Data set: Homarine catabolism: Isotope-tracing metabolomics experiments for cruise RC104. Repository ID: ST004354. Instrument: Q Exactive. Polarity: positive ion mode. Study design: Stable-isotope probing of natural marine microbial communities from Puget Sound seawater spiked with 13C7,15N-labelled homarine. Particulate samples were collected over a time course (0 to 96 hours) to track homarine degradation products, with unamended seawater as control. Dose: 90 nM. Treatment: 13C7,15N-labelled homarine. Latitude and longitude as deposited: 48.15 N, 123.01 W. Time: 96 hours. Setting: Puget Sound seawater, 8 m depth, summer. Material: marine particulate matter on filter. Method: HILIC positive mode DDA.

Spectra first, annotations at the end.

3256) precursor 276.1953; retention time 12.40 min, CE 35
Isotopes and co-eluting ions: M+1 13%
dominant, 60-100%:
234.185 [C15H24NO+ (loss of C2H2O)]
major, 25-60%:
276.195 [C17H26NO2+ (precursor)]
minor, 5-25%:
57.070 [C4H9+] / 70.065 [C4H8N+] / 161.096 [C11H13O+] / 175.119 / 177.127 [C12H17O+ (loss of C5H9NO)] / 217.158 [C15H21O+ (loss of C2H5NO)] / 220.133 [C13H18NO2+ (loss of C4H8)] / 233.190 [C16H25O+ (loss of HNCO)] / 259.169 [C17H23O2+ (loss of NH3)]
trace, 0-5%:
74.060 [C3H8NO+] / 116.071 / 158.092 / 163.111 / 178.123 / 203.106 / 259.140
3264) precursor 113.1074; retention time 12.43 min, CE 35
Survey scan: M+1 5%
dominant, 60-100%:
70.066 [C4H8N+ (loss of C2H5N)] / 96.081 [C6H10N+ (loss of NH3)]
major, 25-60%:
113.108 [C6H13N2+ (precursor)]
minor, 5-25%:
58.066 [C3H8N+ (loss of C3H5N)] / 72.081 [C4H10N+ (loss of C2H3N)]
trace, 0-5%:
56.050 [C3H6N+ (loss of C3H7N)]
3267) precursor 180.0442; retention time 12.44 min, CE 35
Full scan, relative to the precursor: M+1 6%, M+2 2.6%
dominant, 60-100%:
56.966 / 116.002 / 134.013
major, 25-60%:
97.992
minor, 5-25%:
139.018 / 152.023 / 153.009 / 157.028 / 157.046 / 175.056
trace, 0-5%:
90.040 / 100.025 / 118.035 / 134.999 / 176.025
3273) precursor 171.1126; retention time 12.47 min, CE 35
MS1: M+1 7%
dominant, 60-100%:
171.113 [C8H15N2O2+ (precursor)]
major, 25-60%:
125.107 [C7H13N2+ (loss of CH2O2)]
minor, 5-25%:
72.045 [C3H6NO+ (loss of C5H9NO)] / 84.045 [C4H6NO+ (loss of C4H9NO)] / 89.071 [C3H9N2O+ (loss of C5H6O)] / 130.050
trace, 0-5%:
83.086 [C6H11+ (loss of C2H4N2O2)] / 154.086 [C8H12NO2+ (loss of NH3)]
3284) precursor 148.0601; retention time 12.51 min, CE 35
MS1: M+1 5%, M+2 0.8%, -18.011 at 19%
dominant, 60-100%:
84.045 [C4H6NO+ (loss of CH2O2 + H2O)]
major, 25-60%:
102.055 [C4H8NO2+ (loss of CH2O2)] / 130.050 [C5H8NO3+ (loss of H2O)]
minor, 5-25%:
148.060 [C5H10NO4+ (precursor)]
3299) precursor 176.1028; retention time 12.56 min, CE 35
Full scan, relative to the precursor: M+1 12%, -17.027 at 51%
dominant, 60-100%:
159.076 [C6H11N2O3+ (loss of NH3)]
major, 25-60%:
70.066 [C4H8N+] / 113.071 [C5H9N2O+ (loss of CH5NO2)]
minor, 5-25%:
114.055 [C5H8NO2+ (loss of CH6N2O)] / 115.087 [C5H11N2O+ (loss of CH3NO2)] / 116.071 [C5H10NO2+ (piece *CCCC(N)C(=O)O)] / 176.103 [C6H14N3O3+ (precursor)]
trace, 0-5%:
152.936
3308) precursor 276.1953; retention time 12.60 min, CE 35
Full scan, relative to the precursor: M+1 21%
dominant, 60-100%:
234.185 [C15H24NO+ (loss of C2H2O)]
major, 25-60%:
276.195 [C17H26NO2+ (precursor)]
minor, 5-25%:
57.071 [C4H9+] / 161.096 [C11H13O+] / 177.127 [C12H17O+ (loss of C5H9NO)] / 214.064 / 217.158 [C15H21O+ (loss of C2H5NO)] / 220.133 [C13H18NO2+ (loss of C4H8)] / 233.190 [C16H25O+ (loss of HNCO)]
trace, 0-5%:
70.066 [C4H8N+] / 84.045 [C4H6NO+] / 130.050 / 163.112 / 175.119 / 178.122 / 203.106 / 258.108 / 259.169 [C17H23O2+ (loss of NH3)]
3314) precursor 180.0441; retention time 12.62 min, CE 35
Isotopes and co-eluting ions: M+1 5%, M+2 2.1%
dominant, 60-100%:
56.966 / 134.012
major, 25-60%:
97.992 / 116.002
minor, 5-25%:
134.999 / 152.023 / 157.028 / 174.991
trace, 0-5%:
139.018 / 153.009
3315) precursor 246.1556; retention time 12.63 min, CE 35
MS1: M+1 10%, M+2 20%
dominant, 60-100%:
70.066 [C4H8N+] / 246.156 [C9H20N5O3+ (precursor)]
minor, 5-25%:
60.056 / 112.087 [C5H10N3+] / 158.092 [C6H12N3O2+ (loss of C3H8N2O)] / 175.119 [C6H15N4O2+ (loss of C3H5NO)] / 187.108 [C8H15N2O3+ (loss of CH5N3)] / 229.129 [C9H17N4O3+ (loss of NH3)]
trace, 0-5%:
71.069 / 88.076 / 114.066 [C4H8N3O+] / 116.071 [C5H10NO2+] / 170.081 / 186.123 [C8H16N3O2+ (loss of CH4N2O)] / 196.973 / 212.103 / 222.911
3326) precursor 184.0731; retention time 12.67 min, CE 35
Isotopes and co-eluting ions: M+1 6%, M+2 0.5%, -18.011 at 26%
dominant, 60-100%:
184.073 [C5H15NO4P+ (precursor)]
major, 25-60%:
86.097 [C5H12N+ (loss of H3PO4)] / 125.000 [C2H6O4P+ (loss of C3H9N)]
minor, 5-25%:
60.081 [C3H10N+]
trace, 0-5%:
71.074 / 98.985 / 104.107
3329) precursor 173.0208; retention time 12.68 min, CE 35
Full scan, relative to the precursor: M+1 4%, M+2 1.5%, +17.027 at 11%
dominant, 60-100%:
98.985 [H4O4P+ (loss of C3H6O2)]
trace, 0-5%:
116.995 [H6O5P+ (loss of C3H4O)]
3332) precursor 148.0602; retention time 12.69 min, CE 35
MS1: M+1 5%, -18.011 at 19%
dominant, 60-100%:
84.045 [C4H6NO+ (loss of CH2O2 + H2O)]
major, 25-60%:
102.055 [C4H8NO2+ (loss of CH2O2)] / 130.050 [C5H8NO3+ (loss of H2O)]
minor, 5-25%:
88.040 / 148.060 [C5H10NO4+ (precursor)]
3340) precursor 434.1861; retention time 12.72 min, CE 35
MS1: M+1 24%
dominant, 60-100%:
85.029 [C4H5O2+] / 91.039 [C3H7O3+] / 93.055 [C3H9O3+] / 163.060 [C6H11O5+]
major, 25-60%:
61.029 [C2H5O2+] / 97.029 [C5H5O2+] / 145.049 [C6H9O4+] / 218.046 [C11H8NO4+] / 255.107 [C9H19O8+]
minor, 5-25%:
57.034 [C3H5O+] / 58.970 / 73.029 [C3H5O2+] / 75.045 [C3H7O2+] / 81.034 [C5H5O+] / 117.032 / 123.929 / 127.039 [C6H7O3+] / 216.945 / 274.301 / 301.994 / 384.940 / 388.025
3342) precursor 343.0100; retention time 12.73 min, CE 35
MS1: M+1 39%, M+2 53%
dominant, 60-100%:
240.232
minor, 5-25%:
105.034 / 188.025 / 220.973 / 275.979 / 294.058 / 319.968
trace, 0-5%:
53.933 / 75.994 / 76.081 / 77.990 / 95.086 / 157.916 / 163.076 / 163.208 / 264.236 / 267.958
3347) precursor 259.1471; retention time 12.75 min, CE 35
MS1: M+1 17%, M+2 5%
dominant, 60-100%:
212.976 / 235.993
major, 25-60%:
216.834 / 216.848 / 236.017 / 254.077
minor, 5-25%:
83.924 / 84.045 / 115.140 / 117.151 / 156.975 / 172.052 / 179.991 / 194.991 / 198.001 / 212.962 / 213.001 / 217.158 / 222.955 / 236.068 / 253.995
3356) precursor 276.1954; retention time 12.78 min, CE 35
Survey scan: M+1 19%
dominant, 60-100%:
234.185 [C15H24NO+ (loss of C2H2O)]
major, 25-60%:
276.195 [C17H26NO2+ (precursor)]
minor, 5-25%:
57.071 [C4H9+] / 70.066 [C4H8N+] / 84.045 [C4H6NO+] / 161.096 [C11H13O+] / 177.127 [C12H17O+ (loss of C5H9NO)] / 217.159 [C15H21O+ (loss of C2H5NO)] / 220.133 [C13H18NO2+ (loss of C4H8)] / 233.190 [C16H25O+ (loss of HNCO)] / 259.169 [C17H23O2+ (loss of NH3)] / 270.991
trace, 0-5%:
130.050 / 163.112 / 203.107 / 215.976 / 258.108
3357) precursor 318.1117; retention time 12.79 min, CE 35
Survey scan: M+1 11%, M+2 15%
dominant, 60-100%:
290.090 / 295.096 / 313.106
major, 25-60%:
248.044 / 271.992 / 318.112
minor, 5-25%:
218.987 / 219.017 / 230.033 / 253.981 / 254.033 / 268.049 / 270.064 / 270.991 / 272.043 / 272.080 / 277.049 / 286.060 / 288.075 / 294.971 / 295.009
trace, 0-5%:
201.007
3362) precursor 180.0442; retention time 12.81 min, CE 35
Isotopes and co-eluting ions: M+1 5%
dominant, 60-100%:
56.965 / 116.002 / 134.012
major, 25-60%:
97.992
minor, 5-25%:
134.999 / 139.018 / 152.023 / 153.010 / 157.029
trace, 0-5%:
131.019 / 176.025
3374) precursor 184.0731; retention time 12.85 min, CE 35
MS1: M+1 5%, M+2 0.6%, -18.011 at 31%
dominant, 60-100%:
184.073 [C5H15NO4P+ (precursor)]
major, 25-60%:
86.097 [C5H12N+ (loss of H3PO4)] / 125.000 [C2H6O4P+ (loss of C3H9N)]
minor, 5-25%:
60.082 [C3H10N+]
trace, 0-5%:
71.074 / 98.985 [H4O4P+ (loss of C5H11N)]
3381) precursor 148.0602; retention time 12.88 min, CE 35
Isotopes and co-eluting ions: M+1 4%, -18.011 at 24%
dominant, 60-100%:
84.045 [C4H6NO+ (loss of CH2O2 + H2O)]
major, 25-60%:
102.055 [C4H8NO2+ (loss of CH2O2)] / 130.050 [C5H8NO3+ (loss of H2O)]
minor, 5-25%:
88.040 / 148.061 [C5H10NO4+ (precursor)]
3396) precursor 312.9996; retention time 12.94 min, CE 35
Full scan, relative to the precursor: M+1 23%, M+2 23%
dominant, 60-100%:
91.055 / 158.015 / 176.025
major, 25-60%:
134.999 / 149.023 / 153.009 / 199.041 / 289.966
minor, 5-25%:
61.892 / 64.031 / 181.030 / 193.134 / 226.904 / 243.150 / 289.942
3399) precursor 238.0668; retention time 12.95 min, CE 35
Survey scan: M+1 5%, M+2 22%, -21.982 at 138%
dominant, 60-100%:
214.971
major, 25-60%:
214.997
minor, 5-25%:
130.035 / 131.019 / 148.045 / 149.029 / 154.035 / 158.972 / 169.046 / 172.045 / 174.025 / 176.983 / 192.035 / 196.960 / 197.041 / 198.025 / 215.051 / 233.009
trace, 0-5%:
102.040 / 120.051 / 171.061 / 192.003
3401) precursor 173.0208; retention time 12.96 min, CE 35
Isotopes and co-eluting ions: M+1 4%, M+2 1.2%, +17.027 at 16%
dominant, 60-100%:
98.985 [H4O4P+ (loss of C3H6O2)]
minor, 5-25%:
116.995 [H6O5P+ (loss of C3H4O)]
trace, 0-5%:
75.045
3404) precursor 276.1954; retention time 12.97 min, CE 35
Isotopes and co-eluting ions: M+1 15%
dominant, 60-100%:
234.185 [C15H24NO+ (loss of C2H2O)]
major, 25-60%:
276.195 [C17H26NO2+ (precursor)]
minor, 5-25%:
57.071 [C4H9+] / 161.096 [C11H13O+] / 177.127 [C12H17O+ (loss of C5H9NO)] / 203.107 [C13H15O2+ (loss of C4H11N)] / 215.978 / 217.159 [C15H21O+ (loss of C2H5NO)] / 220.133 [C13H18NO2+ (loss of C4H8)] / 233.190 [C16H25O+ (loss of HNCO)] / 259.169 [C17H23O2+ (loss of NH3)] / 270.991
trace, 0-5%:
70.066 / 163.112
3406) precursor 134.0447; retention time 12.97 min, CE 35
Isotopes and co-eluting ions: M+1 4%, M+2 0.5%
dominant, 60-100%:
74.024 [C2H4NO2+ (loss of C2H4O2)] / 88.040 [C3H6NO2+ (loss of CH2O2)]
minor, 5-25%:
116.034 [C4H6NO3+ (loss of H2O)] / 134.045 [C4H8NO4+ (precursor)]

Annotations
3256 (276.1953): The ion is C17H26NO2+.
Chance of each structure for C17H25NO2 [M+H]+: CC(C)(C)c1cc(C2CC(=O)N2)cc(C(C)(C)C)c1O (in silico) (0.10); 3-(3,5-ditert-butyl-2-hydroxyphenyl)prop-2-enamide, CC(C)(C)c1cc(C=CC(N)=O)c(O)c(C(C)(C)C)c1 (0.03); something else (0.87)
3264 (113.1074): Likely formula C6H12N2 ([M+H]+, ion C6H13N2+).
3267 (180.0442): No confident match or formula.
3273 (171.1126): Likely formula C8H14N2O2 ([M+H]+, ion C8H15N2O2+). Confidence 0.96.
Chance of each structure for C8H14N2O2 [M+H]+: 2-(2-cyanoethylamino)-3-methylbutanoic acid, CC(C)C(NCCC#N)C(=O)O (0.07); CC1=NCCCCC(C(=O)O)N1 (0.06); something else (0.87)
3284 (148.0601): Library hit: glutamic acid; C5H9NO4; [M+H]+; NC(CCC(=O)O)C(=O)O.
3299 (176.1028): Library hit: Citrulline; C6H13N3O3; [M+H]+; NC(=O)NCCCC(N)C(=O)O.
3308 (276.1953): The ion is C17H26NO2+. Confidence 0.93.
Chance of each structure for C17H25NO2 [M+H]+: CC(C)(C)c1cc(C2CC(=O)N2)cc(C(C)(C)C)c1O (in silico) (0.10); 3-(3,5-ditert-butyl-2-hydroxyphenyl)prop-2-enamide, CC(C)(C)c1cc(C=CC(N)=O)c(O)c(C(C)(C)C)c1 (0.03); something else (0.87)
3314 (180.0441): No confident match or formula.
3315 (246.1556): Likely formula C9H19N5O3 ([M+H]+, ion C9H20N5O3+). Likely class: Carboxylic acids and derivatives. Confidence 0.97.
Chance of each structure for C9H19N5O3 [M+H]+: Arginylalanine, CC(NC(=O)C(N)CCCNC(=N)N)C(=O)O (0.42); alanylarginine, CC(N)C(=O)NC(CCCN=C(N)N)C(=O)O (0.05); something else (0.53)
3326 (184.0731): The ion is C5H15NO4P+.
3329 (173.0208): Likely formula C3H9O6P ([M+H]+, ion C3H10O6P+). Confidence 0.97.
Chance of each structure for C3H9O6P [M+H]+: Glycerol 3-phosphate, O=P(O)(O)OCC(O)CO (0.31); Glycerol 2-phosphate, O=P(O)(O)OC(CO)CO (0.13); something else (0.56)
3332 (148.0602): [M+H]+, C5H9NO4, NC(CCC(=O)O)C(=O)O, glutamic acid [level 2]
3340 (434.1861): The ion is C15H32NO13+.
3342 (343.0100): No confident match or formula.
3347 (259.1471): Unassigned.
3356 (276.1954): The ion is C17H26NO2+. Confidence 0.93.
Chance of each structure for C17H25NO2 [M+H]+: CC(C)(C)c1cc(C2CC(=O)N2)cc(C(C)(C)C)c1O (in silico) (0.10); 3-(3,5-ditert-butyl-2-hydroxyphenyl)prop-2-enamide, CC(C)(C)c1cc(C=CC(N)=O)c(O)c(C(C)(C)C)c1 (0.03); something else (0.87)
3357 (318.1117): Not annotated.
3362 (180.0442): No confident match or formula.
3374 (184.0731): The ion is C5H15NO4P+.
3381 (148.0602): Level 2: glutamic acid | C5H9NO4 | [M+H]+ | NC(CCC(=O)O)C(=O)O
3396 (312.9996): No annotation.
3399 (238.0668): No annotation.
3401 (173.0208): Likely formula C3H9O6P ([M+H]+, ion C3H10O6P+).
Chance of each structure for C3H9O6P [M+H]+: Glycerol 3-phosphate, O=P(O)(O)OCC(O)CO (0.31); Glycerol 2-phosphate, O=P(O)(O)OC(CO)CO (0.13); something else (0.56)
3404 (276.1954): The ion is C17H26NO2+. Confidence 0.93.
Chance of each structure for C17H25NO2 [M+H]+: CC(C)(C)c1cc(C2CC(=O)N2)cc(C(C)(C)C)c1O (in silico) (0.10); 3-(3,5-ditert-butyl-2-hydroxyphenyl)prop-2-enamide, CC(C)(C)c1cc(C=CC(N)=O)c(O)c(C(C)(C)C)c1 (0.03); something else (0.87)
3406 (134.0447): [M+H]+ of C4H7NO4: Aspartic acid, NC(CC(=O)O)C(=O)O.
Chance of each structure for C4H7NO4 [M+H]+: Aspartic acid, NC(CC(=O)O)C(=O)O (0.97); something else (0.03)
